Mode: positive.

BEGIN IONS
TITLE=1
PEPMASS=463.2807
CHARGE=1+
463.281 999 precursor
427.312 16
426.307 16
423.288 25 C28H39O3+ loss of HNaO
402.260 16
226.143 14
213.112 17 C11H17O4+
208.133 27
181.122 28 C11H17O2+
175.147 14 C13H19+
163.038 18 C9H7O3+
133.101 23 C10H13+
109.101 19 C8H13+
107.085 15 C8H11+
95.085 29 C7H11+
93.070 16 C7H9+
83.085 28 C6H11+
81.070 25 C6H9+
70.073 13
69.070 67 C5H9+
67.054 14 C5H7+
57.070 27 C4H9+
END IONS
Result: Composition C28H40NaO4+; not identified further. This ion alone may not settle the call. Retention 7.4 min.

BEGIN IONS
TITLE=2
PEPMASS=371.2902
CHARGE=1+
312.253 86 C18H34NO3+ loss of C2H5NO
242.138 120 C12H20NO4+ loss of C8H19N
201.131 71
200.128 999 C10H18NO3+ loss of C10H21NO
196.096 79 C10H14NO3+ loss of C10H25NO
182.117 803 C10H16NO2+ loss of C10H23NO2
164.107 205 C10H14NO+
155.106 323 C9H15O2+
147.065 106 C6H11O4+
137.096 119 C9H13O+
136.112 326 C9H14N+
129.054 69 C6H9O3+
123.117 58 C9H15+
121.101 78
119.085 51 C9H11+
116.107 88 C6H14NO+
109.101 102 C8H13+
101.060 52 C5H9O2+
95.085 86 C7H11+
81.070 64 C6H9+
71.085 138 C5H11+
57.070 97 C4H9+
END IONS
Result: Composition C20H39N2O4+; not identified further. Class: Fatty Acyls. Retention 7.4 min.

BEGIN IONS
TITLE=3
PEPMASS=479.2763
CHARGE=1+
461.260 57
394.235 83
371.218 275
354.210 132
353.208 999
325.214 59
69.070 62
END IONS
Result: No annotation. Retention 7.5 min.

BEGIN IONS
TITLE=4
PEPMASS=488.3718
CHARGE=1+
447.288 60
444.318 80
443.314 371 C28H43O4+ loss of C2H7N
425.305 121 C28H41O3+ loss of C2H9NO
392.065 55
277.216 88 C18H29O2+
273.075 54
221.117 651 C13H17O3+
207.138 150 C13H19O2+
205.158 63 C14H21O+
189.127 58 C13H17O+
154.094 52
153.091 999 C9H13O2+
147.117 182 C11H15+
135.080 256 C9H11O+
123.117 53 C9H15+
107.085 73 C8H11+
95.085 52 C7H11+
93.070 192 C7H9+
83.085 81 C6H11+
81.070 52 C6H9+
69.070 208 C5H9+
END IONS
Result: C30H50NO4+; most likely C30H46O4 as [M+NH4]+. No structure assigned. Retention 7.6 min.

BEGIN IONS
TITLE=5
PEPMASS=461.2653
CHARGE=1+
461.265 999 precursor
443.317 31
425.306 28
417.298 57
318.250 32
317.247 286 C21H33O2+ loss of C7H5NaO2
316.234 26
183.101 34 C10H15O3+
163.111 24 C11H15O+
145.097 28
133.101 26 C10H13+
127.075 70 C7H11O2+
125.132 29 C9H17+
121.101 25
109.101 26 C8H13+
107.085 26 C8H11+
95.085 38 C7H11+
93.070 23 C7H9+
83.085 73 C6H11+
81.070 56 C6H9+
69.070 160 C5H9+
57.070 43 C4H9+
END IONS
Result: Composition C28H38NaO4+; not identified further. This ion alone may not settle the call. Retention 7.8 min.

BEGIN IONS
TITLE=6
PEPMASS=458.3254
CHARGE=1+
441.299 191 C28H41O4+ loss of NH3
423.288 110 C28H39O3+ loss of H2O + NH3
315.231 42 C21H31O2+ loss of C7H13NO2
299.164 63 C19H23O3+ loss of C9H21NO
220.104 85
219.101 999 C13H15O3+
207.138 58 C13H19O2+
205.159 51 C14H21O+
153.091 394 C9H13O2+
147.117 117 C11H15+
135.080 133 C9H11O+
133.101 41 C10H13+
109.101 42 C8H13+
107.085 59 C8H11+
95.085 58 C7H11+
93.070 132 C7H9+
83.085 85 C6H11+
69.070 223 C5H9+
57.070 46 C4H9+
END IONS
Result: Composition C28H44NO4+; not identified further. Retention 7.8 min.

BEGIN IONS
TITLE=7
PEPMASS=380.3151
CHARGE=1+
380.309 85
334.310 73 C22H40NO+ loss of CH2O2
132.081 175 C9H10N+
121.101 43
118.086 922 C5H12NO2+
109.101 57 C8H13+
95.085 88 C7H11+
91.054 90 C7H7+
83.085 51 C6H11+
81.070 103 C6H9+
72.081 999 C4H10N+
69.070 193 C5H9+
67.054 52 C5H7+
57.070 46 C4H9+
55.054 68 C4H7+
END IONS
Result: C23H42NO3+; most likely C23H41NO3 as [M+H]+. No structure assigned. Retention 7.9 min.

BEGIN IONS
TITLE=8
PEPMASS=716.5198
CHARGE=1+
575.501 115 C37H67O4+ loss of C2H8NO4P
313.273 119 C19H37O3+
307.282 115
306.278 999 C20H36NO+
282.279 125 C18H36NO+
184.073 141 C5H15NO4P+
95.085 69 C7H11+
81.070 75 C6H9+
67.054 44 C5H7+
57.070 47 C4H9+
END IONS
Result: Composition C39H75NO8P+; not identified further. Class: Glycerophospholipids. Retention 8.0 min.

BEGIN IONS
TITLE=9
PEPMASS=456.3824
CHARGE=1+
456.382 999 precursor
308.266 109
307.262 909 C20H35O2+ loss of C10H15N
165.090 46 C10H13O2+
149.132 44 C11H17+
147.117 39 C11H15+
137.132 50 C10H17+
135.117 56 C10H15+
133.101 44 C10H13+
123.117 87 C9H15+
121.101 72
119.085 40 C9H11+
109.101 197 C8H13+
107.085 81 C8H11+
97.101 44 C7H13+
95.085 430 C7H11+
93.070 86 C7H9+
83.085 137 C6H11+
81.070 484 C6H9+
69.070 263 C5H9+
67.054 290 C5H7+
55.054 99 C4H7+
END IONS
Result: Tentative composition C30H50NO2+. Retention 8.0 min.

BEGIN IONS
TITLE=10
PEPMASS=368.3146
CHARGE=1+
368.313 575 precursor
326.305 134 C20H40NO2+ loss of C2H2O
312.297 126
311.294 995 C20H39O2+ loss of C2H3NO
308.294 69 C20H38NO+ loss of C2H4O2
147.065 85
129.054 69 C6H9O3+
123.117 93 C9H15+
116.107 93 C6H14NO+
111.117 57 C8H15+
109.101 56 C8H13+
102.091 999 C5H12NO+
97.101 95 C7H13+
95.085 94 C7H11+
86.060 59 C4H8NO+
84.081 227 C5H10N+
83.085 102 C6H11+
81.070 101 C6H9+
71.085 81 C5H11+
69.070 165 C5H9+
60.045 154 C2H6NO+
57.070 98 C4H9+
END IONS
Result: Composition C22H42NO3+; not identified further. Retention 8.1 min.

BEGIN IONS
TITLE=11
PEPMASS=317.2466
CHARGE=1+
317.247 999 precursor
191.106 84 C12H15O2+ loss of C9H18
173.132 37 C13H17+ loss of C8H16O2
173.096 57 C12H13O+ loss of C9H20O
159.117 39 C12H15+ loss of C9H18O2
145.101 83 C11H13+ loss of C10H20O2
137.132 44 C10H17+ loss of C11H16O2
131.085 46 C10H11+ loss of C11H22O2
123.117 74 C9H15+ loss of C12H18O2
121.101 50
119.085 37 C9H11+ loss of C12H22O2
109.101 100 C8H13+
107.085 53 C8H11+
97.101 105 C7H13+
95.085 481 C7H11+
93.070 49 C7H9+
83.085 94 C6H11+
81.070 82 C6H9+
71.085 52 C5H11+
69.070 161 C5H9+
57.070 78 C4H9+
55.054 49 C4H7+
END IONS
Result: Composition C21H33O2+; not identified further. Retention 8.1 min.

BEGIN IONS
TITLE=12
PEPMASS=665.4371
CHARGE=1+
665.437 999 precursor
595.245 33
526.394 127
525.390 723 C32H54NaO4+ loss of C7H8O3
496.270 39
END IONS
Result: Composition C39H62NaO7+; not identified further. This ion alone may not settle the call. Retention 8.2 min.

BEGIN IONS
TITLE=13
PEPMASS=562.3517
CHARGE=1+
562.351 999 precursor
544.342 95 C35H46NO4+ loss of H2O
420.216 113 C26H30NO4+ loss of C9H18O
402.203 38
364.154 75 C22H22NO4+ loss of C13H26O
314.138 33 C18H20NO4+
191.179 32 C14H23+
158.060 44 C10H8NO+
150.055 52 C8H8NO2+
138.055 33 C7H8NO2+
133.101 29 C10H13+
121.101 119
120.044 141 C7H6NO+
119.085 69 C9H11+
109.101 57 C8H13+
107.085 79 C8H11+
95.085 63 C7H11+
93.070 41 C7H9+
83.085 76 C6H11+
81.070 50 C6H9+
69.070 280 C5H9+
57.070 52 C4H9+
END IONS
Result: Level 4: C35H48NO5+. Retention 8.2 min.

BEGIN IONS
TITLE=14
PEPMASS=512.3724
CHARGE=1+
382.222 79
379.335 444 C28H43+ loss of C4H7NO4
368.351 558
311.294 258 C20H39O2+
253.195 126 C19H25+
173.132 81 C13H17+
159.117 232 C12H15+
145.101 201 C11H13+
133.101 99 C10H13+
131.086 80 C10H11+
125.132 234 C9H17+
123.116 133 C9H15+
119.085 84 C9H11+
109.101 101 C8H13+
107.085 80 C8H11+
102.091 128 C5H12NO+
95.085 122 C7H11+
83.085 340 C6H11+
81.070 160 C6H9+
73.028 188 C3H5O2+
69.070 999 C5H9+
57.070 231 C4H9+
END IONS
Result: Tentative composition C32H50NO4+. Retention 8.2 min.

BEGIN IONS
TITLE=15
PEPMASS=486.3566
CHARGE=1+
333.241 57 C21H33O3+ loss of C9H15NO
316.234 130
315.231 999 C21H31O2+ loss of C9H17NO2
245.153 62 C16H21O2+
219.210 78 C16H27+
191.106 131 C12H15O2+
149.132 239 C11H17+
125.132 70 C9H17+
109.065 116 C7H9O+
107.085 46 C8H11+
95.085 53 C7H11+
93.070 45 C7H9+
83.085 84 C6H11+
69.070 213 C5H9+
57.070 55 C4H9+
END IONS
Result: Tentative composition C30H48NO4+. This ion alone may not settle the call. Retention 8.5 min.

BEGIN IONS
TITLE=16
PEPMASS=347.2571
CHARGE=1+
347.258 101 precursor
316.234 143
315.231 999 C21H31O2+ loss of CH4O
245.153 150 C16H21O2+ loss of C6H14O
231.138 86 C15H19O2+ loss of C7H16O
219.210 180 C16H27+ loss of C6H8O3
191.106 313 C12H15O2+ loss of C10H20O
163.148 111 C12H19+ loss of C10H16O3
149.132 728 C11H17+ loss of C11H18O3
147.116 143 C11H15+
145.101 124 C11H13+
135.117 119 C10H15+
125.132 180 C9H17+
121.101 180
109.101 164 C8H13+
107.085 216 C8H11+
95.085 209 C7H11+
93.070 184 C7H9+
83.085 238 C6H11+
81.070 140 C6H9+
69.070 775 C5H9+
57.070 166 C4H9+
END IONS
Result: Composition C22H35O3+; not identified further. Retention 8.5 min.

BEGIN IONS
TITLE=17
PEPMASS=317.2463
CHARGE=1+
317.247 999 precursor
191.106 72 C12H15O2+ loss of C9H18
173.132 34 C13H17+ loss of C8H16O2
173.096 57 C12H13O+ loss of C9H20O
145.101 68 C11H13+ loss of C10H20O2
137.132 44 C10H17+ loss of C11H16O2
131.085 49 C10H11+ loss of C11H22O2
123.116 65 C9H15+ loss of C12H18O2
121.101 36
119.085 34 C9H11+ loss of C12H22O2
109.101 80 C8H13+
107.085 40 C8H11+
97.101 81 C7H13+
95.085 416 C7H11+
93.070 37 C7H9+
83.085 72 C6H11+
81.070 66 C6H9+
71.085 43 C5H11+
69.070 98 C5H9+
60.045 43
57.070 64 C4H9+
55.054 48 C4H7+
END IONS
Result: Composition C21H33O2+; not identified further. Retention 8.7 min.

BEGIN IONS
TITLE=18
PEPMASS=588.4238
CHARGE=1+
588.424 999 precursor
300.289 145 C18H38NO2+
282.278 174 C18H36NO+
95.085 56 C7H11+
83.085 31 C6H11+
81.070 63 C6H9+
69.070 34 C5H9+
67.054 33 C5H7+
60.045 763 C2H6NO+
56.050 32 C3H6N+
END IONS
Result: Tentative composition C35H58NO6+. Retention 8.8 min.

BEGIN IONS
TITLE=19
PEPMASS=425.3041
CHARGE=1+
207.101 203
167.070 965
163.148 152 C12H19+
161.132 137 C12H17+
149.132 256 C11H17+
147.117 144 C11H15+
137.132 204 C10H17+
135.117 274 C10H15+
133.101 119 C10H13+
123.116 283 C9H15+
121.101 345
119.085 148 C9H11+
109.101 519 C8H13+
107.085 354 C8H11+
95.085 595 C7H11+
93.070 208 C7H9+
83.085 227 C6H11+
81.070 999 C6H9+
69.070 624 C5H9+
67.054 150 C5H7+
57.070 151 C4H9+
55.054 115 C4H7+
END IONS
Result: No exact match. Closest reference: Ergosterol peroxide, CC(C)C(C)C=CC(C)C1CCC2C1(C)CCC1C23C=CC2(CC(O)CCC12C)OO3 ([M+H]+ 429.3363), shifted by -4.0313 (-H4). Formula C28H40O3, [M+H]+. The link is tentative. Retention 9.0 min.

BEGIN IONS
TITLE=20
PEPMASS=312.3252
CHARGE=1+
312.325 999 precursor
135.117 6 C10H15+ loss of C10H27NO
123.117 8 C9H15+ loss of C11H27NO
121.100 8
116.107 11 C6H14NO+ loss of C14H28
109.101 20 C8H13+
102.091 37 C5H12NO+
97.101 14 C7H13+
95.085 29 C7H11+
91.054 7
88.075 62 C4H10NO+
85.101 35 C6H13+
83.085 23 C6H11+
81.070 22 C6H9+
74.060 14 C3H8NO+
73.028 9
71.085 63 C5H11+
69.070 21 C5H9+
67.054 12 C5H7+
57.070 68 C4H9+
57.034 17 C3H5O+
55.054 9 C4H7+
END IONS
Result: Composition C20H42NO+; not identified further. Class: Fatty Acyls. Retention 9.2 min.

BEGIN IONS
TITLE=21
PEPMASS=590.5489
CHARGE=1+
326.304 294 C20H40NO2+
313.273 58 C19H37O3+
309.300 97
308.294 999 C20H38NO+
306.278 41 C20H36NO+
109.101 60 C8H13+
95.085 79 C7H11+
81.070 77 C6H9+
67.054 56 C5H7+
62.060 286 C2H8NO+
END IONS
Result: C38H72NO3+; most likely C38H71NO3 as [M+H]+. No structure assigned. Retention 9.4 min.
Structure candidates for C38H71NO3 [M+H]+, most likely first: 2-[(9Z)-octadecenoylamino]ethyl (9Z)-octadecenoate, CCCCCCCCC=CCCCCCCCC(=O)NCCOC(=O)CCCCCCCC=CCCCCCCCC: 48%; N-(2-hydroxyethyl)-N-[(Z)-octadec-9-enoyl]octadec-9-enamide, CCCCCCCCC=CCCCCCCCC(=O)N(CCO)C(=O)CCCCCCCC=CCCCCCCCC: 17%; not listed: 35%

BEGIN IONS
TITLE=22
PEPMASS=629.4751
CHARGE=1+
629.476 56 precursor
349.236 50 C21H33O4+
338.276 115
337.273 999 C21H37O3+
275.200 60 C18H27O2+
165.127 94 C11H17O+
137.059 258 C8H9O2+
123.116 55 C9H15+
121.101 51
109.101 92 C8H13+
109.065 212 C7H9O+
107.085 62 C8H11+
97.101 57 C7H13+
95.085 189 C7H11+
93.070 72 C7H9+
83.085 112 C6H11+
81.070 254 C6H9+
79.054 59 C6H7+
69.070 121 C5H9+
67.054 173 C5H7+
57.034 46 C3H5O+
55.054 61 C4H7+
END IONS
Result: C39H65O6+ fits the precursor and fragments; [M+H]+ of C39H64O6. Structure not assigned. Retention 9.5 min.

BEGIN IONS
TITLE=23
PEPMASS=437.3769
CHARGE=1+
437.377 482 precursor
245.190 124 C17H25O+ loss of C14H24
232.178 103
231.174 999 C16H23O+
213.163 195 C16H21+
173.132 87 C13H17+
161.132 85 C12H17+
147.116 116 C11H15+
145.101 92 C11H13+
133.101 100 C10H13+
123.117 152 C9H15+
121.101 142
119.085 87 C9H11+
109.101 221 C8H13+
107.085 185 C8H11+
95.085 280 C7H11+
93.070 93 C7H9+
83.085 154 C6H11+
81.070 200 C6H9+
70.008 129
69.070 160 C5H9+
57.070 88 C4H9+
END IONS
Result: Composition C31H49O+; not identified further. Retention 9.6 min.

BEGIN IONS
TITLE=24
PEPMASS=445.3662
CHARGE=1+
445.369 305 precursor
307.299 239 C21H39O+ loss of C8H10O2
214.107 208
165.091 307 C10H13O2+
165.054 197 C9H9O3+
163.148 175 C12H19+
149.132 202 C11H17+
139.075 999 C8H11O2+
135.117 179 C10H15+
121.101 234
111.117 251 C8H15+
109.101 274 C8H13+
107.085 207 C8H11+
97.101 382 C7H13+
95.085 435 C7H11+
93.070 187 C7H9+
85.101 230 C6H13+
83.085 470 C6H11+
81.070 423 C6H9+
71.085 317 C5H11+
69.070 509 C5H9+
57.070 474 C4H9+
END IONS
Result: Composition C29H49O3+; not identified further. Retention 9.7 min.
Structure candidates for C29H48O3 [M+H]+, most likely first: CC(=CC(=O)c1c(C)c(O)c(C)c(C)c1O)CCCC(C)CCCC(C)CCCC(C)C: 6%; CC(=CCC1=C(C)C(=O)C2(C)OC2(C)C1=O)CCCC(C)CCCC(C)CCCC(C)C: 3%; Cc1c(C)c2c(c(C=O)c1O)CCC(C)(CCCC(C)CCCC(C)CCCC(C)C)O2: 3%; Cc1cc2c(c(C)c1O)C(=O)CC(C)(CCCC(C)CCCC(C)CCCCC(C)C)O2 (in silico): 3%; not listed: 85%

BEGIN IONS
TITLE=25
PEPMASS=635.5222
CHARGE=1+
635.522 303 precursor
617.511 229 C39H69O5+ loss of H2O
355.283 302 C21H39O4+
337.273 582 C21H37O3+
306.279 291
263.236 389 C18H31O+
245.226 276 C18H29+
133.101 220 C10H13+
123.117 310 C9H15+
121.101 294
109.101 560 C8H13+
107.085 202 C8H11+
97.101 348 C7H13+
95.085 927 C7H11+
93.070 233 C7H9+
83.085 443 C6H11+
81.070 999 C6H9+
71.085 274 C5H11+
69.070 509 C5H9+
67.054 646 C5H7+
57.070 283 C4H9+
55.054 216 C4H7+
END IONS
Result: Tentative composition C39H71O6+. This ion alone may not settle the call. Retention 9.8 min.

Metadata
Organism: Alternaria
MS platform: Q Exactive
Study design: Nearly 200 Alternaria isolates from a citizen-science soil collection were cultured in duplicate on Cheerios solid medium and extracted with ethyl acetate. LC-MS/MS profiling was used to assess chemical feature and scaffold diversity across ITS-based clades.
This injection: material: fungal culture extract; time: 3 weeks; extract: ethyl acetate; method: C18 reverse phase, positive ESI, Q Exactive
Project: Chemical and Genetic Fungal Diversity
Keywords: LCMS, ALTERNARIA
MassIVE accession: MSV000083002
